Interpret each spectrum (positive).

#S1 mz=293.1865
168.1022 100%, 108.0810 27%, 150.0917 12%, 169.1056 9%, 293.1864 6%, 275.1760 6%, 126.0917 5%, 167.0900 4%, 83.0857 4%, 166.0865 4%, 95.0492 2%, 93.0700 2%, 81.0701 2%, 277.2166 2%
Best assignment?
The ion is C16H25N2O3+. Estimated probability 0.98. RT 3.5 min.
Annotated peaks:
- 83.0857 = C6H11+
- 108.0810 = C7H10N+
- 126.0917 = C7H12NO+
- 150.0917 = C9H12NO+
- 168.1022 = C9H14NO2+
- 275.1760 = C16H23N2O2+
- 293.1864 = C16H25N2O3+ precursor

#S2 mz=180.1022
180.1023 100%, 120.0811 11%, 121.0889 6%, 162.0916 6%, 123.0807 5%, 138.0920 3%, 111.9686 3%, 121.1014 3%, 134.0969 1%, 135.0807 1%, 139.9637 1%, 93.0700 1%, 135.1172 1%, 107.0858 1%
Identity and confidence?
The ion is C10H14NO2+. May be an in-source fragment. Estimated probability 1.00. RT 3.6 min.
Annotated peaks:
- 93.0700 = C7H9+
- 107.0858 = C8H11+
- 120.0811 = C8H10N+
- 121.0889 = C8H11N+•
- 121.1014 = C9H13+
- 123.0807 = C8H11O+
- 134.0969 = C9H12N+
- 135.0807 = C9H11O+
- 138.0920 = C8H12NO+
- 162.0916 = C10H12NO+
- 180.1023 = C10H14NO2+ precursor

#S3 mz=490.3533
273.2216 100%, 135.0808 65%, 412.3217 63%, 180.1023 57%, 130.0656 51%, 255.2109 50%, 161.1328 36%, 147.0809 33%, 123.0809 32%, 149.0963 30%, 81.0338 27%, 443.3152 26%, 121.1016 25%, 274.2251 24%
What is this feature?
The ion is C29H48NO5+. Class: Steroids and steroid derivatives. Estimated probability 0.97. RT 3.6 min.
Annotated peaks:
- 81.0338 = C5H5O+
- 121.1016 = C9H13+
- 123.0809 = C8H11O+
- 130.0656 = C9H8N+
- 135.0808 = C9H11O+
- 147.0809 = C10H11O+
- 149.0963 = C10H13O+
- 161.1328 = C12H17+
- 180.1023 = C10H14NO2+
- 255.2109 = C19H27+
- 273.2216 = C19H29O+
- 412.3217 = C27H42NO2+
- 443.3152 = C28H43O4+

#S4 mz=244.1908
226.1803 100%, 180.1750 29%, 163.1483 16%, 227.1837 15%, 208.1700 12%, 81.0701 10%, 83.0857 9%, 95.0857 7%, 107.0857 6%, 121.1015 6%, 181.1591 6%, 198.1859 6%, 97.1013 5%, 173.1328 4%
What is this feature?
Likely formula C13H25NO3 ([M+H]+, ion C13H26NO3+). Class: Fatty Acyls. Estimated probability 0.98. RT 3.8 min.
Annotated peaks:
- 81.0701 = C6H9+
- 83.0857 = C6H11+
- 95.0857 = C7H11+
- 97.1013 = C7H13+
- 107.0857 = C8H11+
- 121.1015 = C9H13+
- 163.1483 = C12H19+
- 173.1328 = C13H17+
- 180.1750 = C12H22N+
- 181.1591 = C12H21O+
- 198.1859 = C12H24NO+
- 208.1700 = C13H22NO+
- 226.1803 = C13H24NO2+
Chance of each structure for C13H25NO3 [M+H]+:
- 13-amino-13-oxotridecanoic acid, NC(=O)CCCCCCCCCCCC(=O)O (in silico): 0.21
- none of these: 0.79

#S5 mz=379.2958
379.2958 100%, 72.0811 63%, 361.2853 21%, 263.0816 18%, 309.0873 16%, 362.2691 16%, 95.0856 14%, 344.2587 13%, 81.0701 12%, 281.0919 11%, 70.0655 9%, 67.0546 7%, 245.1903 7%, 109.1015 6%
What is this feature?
Likely formula C22H38N2O3 ([M+H]+, ion C22H39N2O3+). Estimated probability 0.79. RT 3.8 min.
Annotated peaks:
- 67.0546 = C5H7+
- 70.0655 = C4H8N+
- 72.0811 = C4H10N+
- 81.0701 = C6H9+
- 95.0856 = C7H11+
- 109.1015 = C8H13+
- 245.1903 = C17H25O+
- 344.2587 = C22H34NO2+
- 361.2853 = C22H37N2O2+
- 362.2691 = C22H36NO3+
- 379.2958 = C22H39N2O3+ precursor

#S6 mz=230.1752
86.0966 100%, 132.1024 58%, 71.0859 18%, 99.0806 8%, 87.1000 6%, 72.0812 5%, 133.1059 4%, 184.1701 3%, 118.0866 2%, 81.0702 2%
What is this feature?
Likely formula C12H23NO3 ([M+H]+, ion C12H24NO3+). Class: Carboxylic acids and derivatives. Estimated probability 0.97. RT 3.9 min.
Annotated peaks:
- 71.0859 = C5H11+
- 72.0812 = C4H10N+
- 86.0966 = C5H12N+
- 99.0806 = C6H11O+
- 132.1024 = C6H14NO2+

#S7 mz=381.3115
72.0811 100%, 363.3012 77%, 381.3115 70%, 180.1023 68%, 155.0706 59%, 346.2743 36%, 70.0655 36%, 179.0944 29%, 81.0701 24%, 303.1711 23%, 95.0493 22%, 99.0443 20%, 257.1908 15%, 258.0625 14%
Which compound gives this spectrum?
The ion is C22H41N2O3+. Estimated probability 0.99. RT 4.0 min.
Annotated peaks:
- 70.0655 = C4H8N+
- 72.0811 = C4H10N+
- 81.0701 = C6H9+
- 95.0493 = C6H7O+
- 99.0443 = C5H7O2+
- 155.0706 = C8H11O3+
- 179.0944 = C10H13NO2+•
- 180.1023 = C10H14NO2+
- 346.2743 = C22H36NO2+
- 363.3012 = C22H39N2O2+
- 381.3115 = C22H41N2O3+ precursor

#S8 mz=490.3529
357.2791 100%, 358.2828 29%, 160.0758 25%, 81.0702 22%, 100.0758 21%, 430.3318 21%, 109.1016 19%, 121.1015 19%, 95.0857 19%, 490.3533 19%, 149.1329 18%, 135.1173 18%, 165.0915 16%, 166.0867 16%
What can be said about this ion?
The ion is C29H48NO5+. Class: Steroids and steroid derivatives. Estimated probability 0.99. RT 4.1 min.
Annotated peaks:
- 81.0702 = C6H9+
- 95.0857 = C7H11+
- 100.0758 = C5H10NO+
- 109.1016 = C8H13+
- 121.1015 = C9H13+
- 135.1173 = C10H15+
- 149.1329 = C11H17+
- 160.0758 = C10H10NO+
- 165.0915 = C10H13O2+
- 166.0867 = C9H12NO2+
- 357.2791 = C24H37O2+
- 430.3318 = C27H44NO3+
- 490.3533 = C29H48NO5+ precursor

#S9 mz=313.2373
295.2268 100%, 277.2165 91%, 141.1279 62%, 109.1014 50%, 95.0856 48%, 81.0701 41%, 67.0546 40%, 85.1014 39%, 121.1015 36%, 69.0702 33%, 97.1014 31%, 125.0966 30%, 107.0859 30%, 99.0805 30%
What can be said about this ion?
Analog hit: FA 18:1;O2 | [M+H-H2O]+ | delta +15.9949 | +O. 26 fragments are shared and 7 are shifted. That gives C18H33O4+. The scaffold is a hypothesis. RT 4.1 min.
Annotated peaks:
- 67.0546 = C5H7+
- 69.0702 = C5H9+
- 81.0701 = C6H9+
- 85.1014 = C6H13+
- 95.0856 = C7H11+
- 97.1014 = C7H13+
- 99.0805 = C6H11O+
- 107.0859 = C8H11+
- 109.1014 = C8H13+
- 121.1015 = C9H13+
- 125.0966 = C8H13O+
- 277.2165 = C18H29O2+
- 295.2268 = C18H31O3+

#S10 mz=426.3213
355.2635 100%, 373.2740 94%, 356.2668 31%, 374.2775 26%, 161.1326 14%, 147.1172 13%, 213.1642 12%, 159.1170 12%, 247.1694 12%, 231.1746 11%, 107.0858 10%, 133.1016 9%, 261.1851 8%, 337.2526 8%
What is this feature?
[M+NH4]+ of C24H40O5: cholic acid, CC(CCC(=O)O)C1CCC2C3C(O)CC4CC(O)CCC4(C)C3CC(O)C12C, or an isomer much like it. Estimated probability 0.98. RT 4.2 min.
Annotated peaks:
- 107.0858 = C8H11+
- 133.1016 = C10H13+
- 147.1172 = C11H15+
- 159.1170 = C12H15+
- 161.1326 = C12H17+
- 213.1642 = C16H21+
- 231.1746 = C16H23O+
- 337.2526 = C24H33O+
- 355.2635 = C24H35O2+
- 373.2740 = C24H37O3+
Chance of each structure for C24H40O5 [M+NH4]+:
- cholic acid, CC(CCC(=O)O)C1CCC2C3C(O)CC4CC(O)CCC4(C)C3CC(O)C12C: 0.45
- Muricholic acid, CC(CCC(=O)O)C1CCC2C3C(O)C(O)C4CC(O)CCC4(C)C3CCC12C: 0.10
- CC(CCC(=O)O)C1C(O)CC2C3C(O)CC4CCCCC4(C)C3CC(O)C21C: 0.07
- CC(CCC(=O)O)C1CC(O)C2C3CCC4CC(O)CCC4(C)C3C(O)CC12C: 0.05
- 1,3,12-Trihydroxycholan-24-oic acid, CC(CCC(=O)O)C1CCC2C3CCC4CC(O)CC(O)C4(C)C3CC(O)C12C: 0.04
- none of these: 0.29

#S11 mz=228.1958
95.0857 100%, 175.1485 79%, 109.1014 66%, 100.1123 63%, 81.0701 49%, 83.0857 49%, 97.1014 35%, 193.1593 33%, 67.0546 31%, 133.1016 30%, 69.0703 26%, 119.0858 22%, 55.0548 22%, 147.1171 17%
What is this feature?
The ion is C13H26NO2+. Class: Fatty Acyls. Estimated probability 1.00. RT 4.2 min.
Annotated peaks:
- 55.0548 = C4H7+
- 67.0546 = C5H7+
- 69.0703 = C5H9+
- 81.0701 = C6H9+
- 83.0857 = C6H11+
- 95.0857 = C7H11+
- 97.1014 = C7H13+
- 100.1123 = C6H14N+
- 109.1014 = C8H13+
- 119.0858 = C9H11+
- 133.1016 = C10H13+
- 147.1171 = C11H15+
- 175.1485 = C13H19+
- 193.1593 = C13H21O+

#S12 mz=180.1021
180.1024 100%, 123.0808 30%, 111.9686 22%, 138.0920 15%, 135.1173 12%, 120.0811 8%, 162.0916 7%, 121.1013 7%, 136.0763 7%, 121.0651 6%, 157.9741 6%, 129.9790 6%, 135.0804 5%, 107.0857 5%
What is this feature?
The ion is C10H14NO2+. May be an in-source fragment. Estimated probability 1.00. RT 4.2 min.
Annotated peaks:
- 107.0857 = C8H11+
- 120.0811 = C8H10N+
- 121.0651 = C8H9O+
- 121.1013 = C9H13+
- 123.0808 = C8H11O+
- 135.0804 = C9H11O+
- 136.0763 = C8H10NO+
- 138.0920 = C8H12NO+
- 162.0916 = C10H12NO+
- 180.1024 = C10H14NO2+ precursor

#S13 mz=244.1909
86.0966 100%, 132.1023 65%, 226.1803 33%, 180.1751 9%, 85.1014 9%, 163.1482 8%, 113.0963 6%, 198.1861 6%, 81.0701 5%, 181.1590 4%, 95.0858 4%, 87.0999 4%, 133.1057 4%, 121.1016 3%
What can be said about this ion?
Likely formula C13H25NO3 ([M+H]+, ion C13H26NO3+). Estimated probability 0.99. RT 4.3 min.
Annotated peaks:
- 81.0701 = C6H9+
- 85.1014 = C6H13+
- 86.0966 = C5H12N+
- 113.0963 = C7H13O+
- 132.1023 = C6H14NO2+
- 163.1482 = C12H19+
- 180.1751 = C12H22N+
- 181.1590 = C12H21O+
- 198.1861 = C12H24NO+
- 226.1803 = C13H24NO2+

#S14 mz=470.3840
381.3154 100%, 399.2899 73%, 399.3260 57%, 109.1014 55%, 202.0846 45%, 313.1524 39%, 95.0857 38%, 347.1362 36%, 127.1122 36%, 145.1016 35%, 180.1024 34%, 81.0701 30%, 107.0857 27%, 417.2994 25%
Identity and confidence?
The ion is C27H52NO5+. Class: Steroids and steroid derivatives. Estimated probability 1.00. RT 4.3 min.
Annotated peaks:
- 81.0701 = C6H9+
- 95.0857 = C7H11+
- 107.0857 = C8H11+
- 109.1014 = C8H13+
- 127.1122 = C8H15O+
- 145.1016 = C11H13+
- 180.1024 = C10H14NO2+
- 381.3154 = C27H41O+
- 399.3260 = C27H43O2+

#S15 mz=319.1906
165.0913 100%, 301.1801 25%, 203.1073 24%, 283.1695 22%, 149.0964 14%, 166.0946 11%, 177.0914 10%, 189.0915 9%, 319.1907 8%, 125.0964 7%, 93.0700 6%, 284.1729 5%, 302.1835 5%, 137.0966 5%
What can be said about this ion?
The ion is C19H27O4+. Estimated probability 1.00. RT 4.3 min.
Annotated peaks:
- 93.0700 = C7H9+
- 125.0964 = C8H13O+
- 137.0966 = C9H13O+
- 149.0964 = C10H13O+
- 165.0913 = C10H13O2+
- 177.0914 = C11H13O2+
- 189.0915 = C12H13O2+
- 203.1073 = C13H15O2+
- 283.1695 = C19H23O2+
- 301.1801 = C19H25O3+
- 319.1907 = C19H27O4+ precursor

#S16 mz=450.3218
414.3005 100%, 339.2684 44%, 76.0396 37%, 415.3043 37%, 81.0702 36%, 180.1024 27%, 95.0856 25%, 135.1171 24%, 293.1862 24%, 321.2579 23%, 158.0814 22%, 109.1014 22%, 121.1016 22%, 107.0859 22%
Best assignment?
[M+H]+ of C26H43NO5: Glycoursodeoxycholic acid, CC(CCC(=O)NCC(=O)O)C1CCC2C3C(O)CC4CC(O)CCC4(C)C3CCC12C, or an isomer much like it. Class: Steroids and steroid derivatives. Estimated probability 0.95. RT 4.4 min.
Annotated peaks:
- 76.0396 = C2H6NO2+
- 81.0702 = C6H9+
- 95.0856 = C7H11+
- 107.0859 = C8H11+
- 109.1014 = C8H13+
- 121.1016 = C9H13+
- 135.1171 = C10H15+
- 158.0814 = C7H12NO3+
- 180.1024 = C10H14NO2+
- 321.2579 = C24H33+
- 339.2684 = C24H35O+
- 414.3005 = C26H40NO3+
Chance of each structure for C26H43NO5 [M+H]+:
- Glycoursodeoxycholic acid, CC(CCC(=O)NCC(=O)O)C1CCC2C3C(O)CC4CC(O)CCC4(C)C3CCC12C: 0.38
- glycodeoxycholic acid, CC(CCC(=O)NCC(=O)O)C1CCC2C3CCC4CC(O)CCC4(C)C3CC(O)C12C: 0.06
- Glycohyodeoxycholic acid, CC(CCC(=O)NCC(=O)O)C1CCC2C3CC(O)C4CC(O)CCC4(C)C3CCC12C: 0.05
- none of these: 0.51

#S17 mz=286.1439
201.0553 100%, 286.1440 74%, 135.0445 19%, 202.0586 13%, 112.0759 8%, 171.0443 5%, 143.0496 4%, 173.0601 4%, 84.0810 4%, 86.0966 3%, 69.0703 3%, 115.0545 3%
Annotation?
Putatively Piperine (C17H19NO3, [M+H]+): O=C(C=CC=Cc1ccc2c(c1)OCO2)N1CCCCC1. (Alkaloids and derivatives). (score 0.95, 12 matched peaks). RT 4.6 min.
Annotated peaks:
- 69.0703 = C5H9+
- 84.0810 = C5H10N+ tetrahydropyridinium (piperidine type)
- 86.0966 = C5H12N+ (piece *N1CCCCC1)
- 112.0759 = C6H10NO+ (piece *C(=O)N1CCCCC1)
- 115.0545 = C9H7+
- 135.0445 = C8H7O2+
- 143.0496 = C10H7O+
- 171.0443 = C11H7O2+
- 173.0601 = C11H9O2+ (piece *C=CC=Cc1ccc2c(c1)OCO2)
- 201.0553 = C12H9O3+ (piece *C(=O)C=CC=Cc1ccc2c(c1)OCO2)
- 286.1440 = C17H20NO3+ precursor

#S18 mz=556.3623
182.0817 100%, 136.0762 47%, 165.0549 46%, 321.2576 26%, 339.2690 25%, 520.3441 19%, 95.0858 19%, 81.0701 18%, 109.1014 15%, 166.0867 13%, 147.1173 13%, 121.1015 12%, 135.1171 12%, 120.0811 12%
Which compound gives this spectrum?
[M+H]+ of C33H49NO6: Tyr-DCA, CC(CCC(=O)NC(Cc1ccc(O)cc1)C(=O)O)C1CCC2C3CCC4CC(O)CCC4(C)C3CC(O)C12C, or an isomer much like it. Class: Steroids and steroid derivatives. Estimated probability 0.96. RT 4.6 min.
Annotated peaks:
- 81.0701 = C6H9+
- 95.0858 = C7H11+
- 109.1014 = C8H13+
- 120.0811 = C8H10N+
- 121.1015 = C9H13+
- 135.1171 = C10H15+
- 136.0762 = C8H10NO+
- 147.1173 = C11H15+
- 165.0549 = C9H9O3+
- 166.0867 = C9H12NO2+
- 182.0817 = C9H12NO3+
- 321.2576 = C24H33+
- 339.2690 = C24H35O+
- 520.3441 = C33H46NO4+
Chance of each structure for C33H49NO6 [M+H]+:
- Tyr-DCA, CC(CCC(=O)NC(Cc1ccc(O)cc1)C(=O)O)C1CCC2C3CCC4CC(O)CCC4(C)C3CC(O)C12C: 0.43
- Tyr-CDCA, CC(CCC(=O)NC(Cc1ccc(O)cc1)C(=O)O)C1CCC2C3C(O)CC4CC(O)CCC4(C)C3CCC12C: 0.08
- none of these: 0.49

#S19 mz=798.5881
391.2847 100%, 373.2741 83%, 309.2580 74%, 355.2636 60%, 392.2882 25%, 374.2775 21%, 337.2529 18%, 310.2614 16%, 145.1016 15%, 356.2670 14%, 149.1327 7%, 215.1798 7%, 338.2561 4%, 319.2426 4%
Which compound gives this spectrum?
The ion is C48H80NO8+. This ion alone may not settle the call. Estimated probability 0.97. RT 4.7 min.
Annotated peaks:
- 145.1016 = C11H13+
- 149.1327 = C11H17+
- 215.1798 = C16H23+
- 309.2580 = C23H33+
- 319.2426 = C24H31+
- 337.2529 = C24H33O+
- 355.2636 = C24H35O2+
- 373.2741 = C24H37O3+
- 391.2847 = C24H39O4+

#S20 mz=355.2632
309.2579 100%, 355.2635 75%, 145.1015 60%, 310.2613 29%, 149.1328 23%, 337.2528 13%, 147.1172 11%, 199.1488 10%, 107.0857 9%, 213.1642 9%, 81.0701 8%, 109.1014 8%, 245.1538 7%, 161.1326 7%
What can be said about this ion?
The ion is C24H35O2+. May be an in-source fragment. Estimated probability 1.00. RT 4.7 min.
Annotated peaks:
- 81.0701 = C6H9+
- 107.0857 = C8H11+
- 109.1014 = C8H13+
- 145.1015 = C11H13+
- 147.1172 = C11H15+
- 149.1328 = C11H17+
- 161.1326 = C12H17+
- 199.1488 = C15H19+
- 213.1642 = C16H21+
- 245.1538 = C16H21O2+
- 309.2579 = C23H33+
- 337.2528 = C24H33O+
- 355.2635 = C24H35O2+ precursor

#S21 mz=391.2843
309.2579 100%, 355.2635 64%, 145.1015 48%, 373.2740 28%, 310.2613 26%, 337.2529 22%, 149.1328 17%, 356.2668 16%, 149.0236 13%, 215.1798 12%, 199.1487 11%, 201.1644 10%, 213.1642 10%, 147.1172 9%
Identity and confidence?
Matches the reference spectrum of 12-Ketolithocholic acid. Formula C24H38O4, ion [M+H]+, structure CC(CCC(=O)O)C1CCC2C3CCC4CC(O)CCC4(C)C3CC(=O)C12C. (Lipids and lipid-like molecules > Steroids and steroid derivatives) May be an in-source fragment of S19. RT 4.7 min.
Annotated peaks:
- 145.1015 = C11H13+
- 147.1172 = C11H15+
- 149.1328 = C11H17+
- 199.1487 = C15H19+
- 201.1644 = C15H21+
- 213.1642 = C16H21+
- 215.1798 = C16H23+
- 309.2579 = C23H33+
- 337.2529 = C24H33O+
- 355.2635 = C24H35O2+
- 373.2740 = C24H37O3+

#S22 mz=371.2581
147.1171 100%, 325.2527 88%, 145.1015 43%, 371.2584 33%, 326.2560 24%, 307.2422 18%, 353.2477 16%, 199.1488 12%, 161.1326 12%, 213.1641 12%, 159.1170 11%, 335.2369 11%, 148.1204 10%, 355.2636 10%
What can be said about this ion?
The ion is C24H35O3+. Estimated probability 1.00. RT 4.8 min.
Annotated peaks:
- 145.1015 = C11H13+
- 147.1171 = C11H15+
- 159.1170 = C12H15+
- 161.1326 = C12H17+
- 199.1488 = C15H19+
- 213.1641 = C16H21+
- 307.2422 = C23H31+
- 325.2527 = C23H33O+
- 335.2369 = C24H31O+
- 353.2477 = C24H33O2+
- 371.2584 = C24H35O3+ precursor

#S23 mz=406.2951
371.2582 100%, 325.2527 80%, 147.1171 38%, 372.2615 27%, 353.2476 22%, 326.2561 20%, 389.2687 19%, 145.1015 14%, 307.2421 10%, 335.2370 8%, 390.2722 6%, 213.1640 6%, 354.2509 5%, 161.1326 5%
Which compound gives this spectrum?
The ion is C24H40NO4+. Class: Steroids and steroid derivatives. Estimated probability 1.00. RT 4.8 min.
Annotated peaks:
- 145.1015 = C11H13+
- 147.1171 = C11H15+
- 161.1326 = C12H17+
- 213.1640 = C16H21+
- 307.2421 = C23H31+
- 325.2527 = C23H33O+
- 335.2370 = C24H31O+
- 353.2476 = C24H33O2+
- 371.2582 = C24H35O3+
- 389.2687 = C24H37O4+

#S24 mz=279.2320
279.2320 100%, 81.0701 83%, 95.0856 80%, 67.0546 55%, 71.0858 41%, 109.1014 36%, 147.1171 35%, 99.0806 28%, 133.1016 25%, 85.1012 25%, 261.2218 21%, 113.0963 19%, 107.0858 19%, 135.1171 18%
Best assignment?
The ion is C18H31O2+. Class: Fatty Acyls. Estimated probability 1.00. RT 4.8 min.
Annotated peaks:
- 67.0546 = C5H7+
- 71.0858 = C5H11+
- 81.0701 = C6H9+
- 85.1012 = C6H13+
- 95.0856 = C7H11+
- 99.0806 = C6H11O+
- 107.0858 = C8H11+
- 109.1014 = C8H13+
- 113.0963 = C7H13O+
- 133.1016 = C10H13+
- 135.1171 = C10H15+
- 147.1171 = C11H15+
- 261.2218 = C18H29O+
- 279.2320 = C18H31O2+ precursor

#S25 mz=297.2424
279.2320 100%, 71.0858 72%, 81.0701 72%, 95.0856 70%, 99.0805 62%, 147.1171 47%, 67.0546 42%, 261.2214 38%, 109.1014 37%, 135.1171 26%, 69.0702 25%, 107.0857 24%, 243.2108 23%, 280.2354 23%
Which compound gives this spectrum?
The ion is C18H33O3+. Estimated probability 1.00. RT 4.8 min.
Annotated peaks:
- 67.0546 = C5H7+
- 69.0702 = C5H9+
- 71.0858 = C5H11+
- 81.0701 = C6H9+
- 95.0856 = C7H11+
- 99.0805 = C6H11O+
- 107.0857 = C8H11+
- 109.1014 = C8H13+
- 135.1171 = C10H15+
- 147.1171 = C11H15+
- 243.2108 = C18H27+
- 261.2214 = C18H29O+
- 279.2320 = C18H31O2+

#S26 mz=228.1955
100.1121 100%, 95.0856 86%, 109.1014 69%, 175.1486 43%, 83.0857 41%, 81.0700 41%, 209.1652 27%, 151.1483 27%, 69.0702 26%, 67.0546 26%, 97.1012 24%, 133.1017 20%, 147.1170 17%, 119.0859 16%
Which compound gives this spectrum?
The ion is C13H26NO2+. Estimated probability 1.00. RT 4.9 min.
Annotated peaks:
- 67.0546 = C5H7+
- 69.0702 = C5H9+
- 81.0700 = C6H9+
- 83.0857 = C6H11+
- 95.0856 = C7H11+
- 97.1012 = C7H13+
- 100.1121 = C6H14N+
- 109.1014 = C8H13+
- 119.0859 = C9H11+
- 133.1017 = C10H13+
- 147.1170 = C11H15+
- 151.1483 = C11H19+
- 175.1486 = C13H19+

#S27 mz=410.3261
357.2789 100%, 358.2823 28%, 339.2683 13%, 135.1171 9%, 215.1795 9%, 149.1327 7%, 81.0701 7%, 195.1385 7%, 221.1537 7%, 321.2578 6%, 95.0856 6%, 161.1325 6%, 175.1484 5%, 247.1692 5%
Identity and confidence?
Deoxycholic acid, C24H40O4, [M+NH4]+, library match (level 2). SMILES C1CC(C(C)CCC(=O)O)C2(C)C(O)CC3C(CCC4CC(O)CCC43C)C12 Could also be ChenoDeoxyCholic acid (CC(CCC(=O)O)C1CCC2C3C(O)CC4CC(O)CCC4(C)C3CCC12C). (Steroids and steroid derivatives). RT 4.9 min.
Annotated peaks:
- 81.0701 = C6H9+
- 95.0856 = C7H11+
- 135.1171 = C10H15+
- 149.1327 = C11H17+
- 161.1325 = C12H17+
- 175.1484 = C13H19+
- 195.1385 = C12H19O2+
- 215.1795 = C16H23+
- 221.1537 = C14H21O2+
- 321.2578 = C24H33+
- 339.2683 = C24H35O+
- 357.2789 = C24H37O2+

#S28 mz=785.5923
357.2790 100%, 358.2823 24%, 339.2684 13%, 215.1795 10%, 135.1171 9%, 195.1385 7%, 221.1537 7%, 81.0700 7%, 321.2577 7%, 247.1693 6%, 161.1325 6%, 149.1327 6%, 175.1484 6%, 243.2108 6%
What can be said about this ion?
The ion is C48H81O8+. Class: Steroids and steroid derivatives. Estimated probability 1.00. RT 4.9 min.
Annotated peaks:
- 81.0700 = C6H9+
- 135.1171 = C10H15+
- 149.1327 = C11H17+
- 161.1325 = C12H17+
- 175.1484 = C13H19+
- 195.1385 = C12H19O2+
- 215.1795 = C16H23+
- 221.1537 = C14H21O2+
- 243.2108 = C18H27+
- 247.1693 = C16H23O2+
- 321.2577 = C24H33+
- 339.2684 = C24H35O+
- 357.2790 = C24H37O2+
Chance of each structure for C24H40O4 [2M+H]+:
- Deoxycholic acid, CC(CCC(=O)O)C1CCC2C3CCC4CC(O)CCC4(C)C3CC(O)C12C: 0.30
- ChenoDeoxyCholic acid, CC(CCC(=O)O)C1CCC2C3C(O)CC4CC(O)CCC4(C)C3CCC12C: 0.13
- Hyodeoxycholic acid, CC(CCC(=O)O)C1CCC2C3CC(O)C4CC(O)CCC4(C)C3CCC12C: 0.05
- CC(CCC(=O)O)C1CCC2C3CCC4CC(O)CCC4(C)C3C(O)CC12C: 0.04
- 1beta,3alpha-Dihydroxy-5beta-cholan-24-oic Acid, CC(CCC(=O)O)C1CCC2C3CCC4CC(O)CC(O)C4(C)C3CCC12C: 0.03
- none of these: 0.45

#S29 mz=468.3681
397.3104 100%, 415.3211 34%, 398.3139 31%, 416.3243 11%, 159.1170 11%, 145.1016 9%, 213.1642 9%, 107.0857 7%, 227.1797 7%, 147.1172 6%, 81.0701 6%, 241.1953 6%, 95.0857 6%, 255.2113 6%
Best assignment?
Level 2: trihydroxycholestanoic acid | C27H46O5 | [M+NH4]+ | CC(CCCC(C)C1CCC2C3C(O)CC4CC(O)CCC4(C)C3CC(O)C12C)C(=O)O. (Steroids and steroid derivatives). RT 4.9 min.
Annotated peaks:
- 81.0701 = C6H9+
- 95.0857 = C7H11+
- 107.0857 = C8H11+
- 145.1016 = C11H13+
- 147.1172 = C11H15+
- 159.1170 = C12H15+
- 213.1642 = C16H21+
- 227.1797 = C17H23+
- 241.1953 = C18H25+
- 255.2113 = C19H27+
- 397.3104 = C27H41O2+
- 415.3211 = C27H43O3+

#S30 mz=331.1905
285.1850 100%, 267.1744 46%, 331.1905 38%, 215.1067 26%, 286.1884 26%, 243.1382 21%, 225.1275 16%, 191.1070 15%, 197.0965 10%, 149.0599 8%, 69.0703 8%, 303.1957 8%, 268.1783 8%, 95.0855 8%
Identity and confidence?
C20H26O4, [M+H]+: carnosol or an isomer (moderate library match). CC(C)c1cc2c(c(O)c1O)C13CCCC(C)(C)C1CC2OC3=O. RT 5.1 min.
Annotated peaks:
- 191.1070 = C12H15O2+
- 197.0965 = C14H13O+
- 215.1067 = C14H15O2+
- 225.1275 = C16H17O+
- 243.1382 = C16H19O2+
- 267.1744 = C19H23O+
- 285.1850 = C19H25O2+
- 303.1957 = C19H27O3+
- 331.1905 = C20H27O4+ precursor

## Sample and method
Organism or sample type: Homo sapiens
Instrument: Q Exactive
Preparation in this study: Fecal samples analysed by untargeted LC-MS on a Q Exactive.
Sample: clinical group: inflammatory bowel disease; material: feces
Project: IBD Stool Samples Metabolomics
